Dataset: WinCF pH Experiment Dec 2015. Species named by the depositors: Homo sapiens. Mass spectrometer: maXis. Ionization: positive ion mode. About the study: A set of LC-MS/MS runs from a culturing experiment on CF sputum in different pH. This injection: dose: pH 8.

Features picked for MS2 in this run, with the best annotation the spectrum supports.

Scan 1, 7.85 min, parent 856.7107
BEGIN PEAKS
184.071;100,
185.074;14,
283.016;13,
854.704;10,
204.081;8 [C15H10N+],
426.305;7,
342.307;6,
554.275;6,
853.658;6,
450.280;6,
75.032;6,
353.314;6,
659.304;6,
327.170;6 [C17H28O4P+],
579.516;6,
677.287;6,
479.344;6,
291.113;6 [C16H20O3P+]
END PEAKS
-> Lipid: PC O-42:2 (C50H98NO7P, [M+H]+).

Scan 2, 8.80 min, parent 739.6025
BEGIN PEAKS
381.295;100 [C21H42NaO4+],
382.298;23,
184.070;20,
185.073;4,
682.471;3,
599.502;3,
186.074;2,
603.528;2,
383.304;2,
680.492;2,
109.099;2,
556.503;2,
423.341;1,
164.005;1,
426.350;1,
168.970;1,
337.202;1,
343.971;1
END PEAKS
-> Composition C42H84NaO8+; not identified further.

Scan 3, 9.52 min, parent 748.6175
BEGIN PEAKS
184.071;100,
709.386;18,
413.264;15 [C19H42O7P+],
605.547;11 [C39H73O4+],
710.388;8,
185.073;7,
711.380;5,
604.529;5,
251.158;5,
409.290;5,
138.063;4,
606.552;3,
360.320;3,
414.266;3,
267.165;3,
412.382;3,
104.105;3,
410.465;3
END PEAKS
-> ether phosphatidylcholine; PC O-34:0; C42H86NO7P; [M+H]+. Sum composition; the individual chains are not resolved.

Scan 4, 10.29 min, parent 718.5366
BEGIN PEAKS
577.516;100 [C37H69O4+],
575.502;67 [C37H67O4+],
184.072;45,
576.505;37 [C37H68O4+•],
578.516;27,
123.115;11,
579.532;10 [C37H71O4+],
716.604;10,
536.490;8,
265.253;7 [C18H33O+],
313.270;7,
241.196;7,
266.251;7,
518.491;6 [C34H64NO2+],
165.116;6,
264.271;6,
522.593;6 [C36H76N+],
519.507;5
END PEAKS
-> Composition C39H77NO8P+; not identified further. Likely class: Glycerophospholipids.

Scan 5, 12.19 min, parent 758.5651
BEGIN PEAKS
184.071;100,
185.075;8,
149.133;7 [C11H17+],
494.570;6,
756.542;5,
125.003;4,
574.487;4,
755.803;4,
482.522;4,
186.077;4,
211.246;4,
756.447;4,
125.132;3,
240.305;3,
520.336;3,
132.100;3,
139.146;3,
298.272;3
END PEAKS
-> Composition C42H81NO8P+; not identified further. Likely class: Glycerophospholipids.
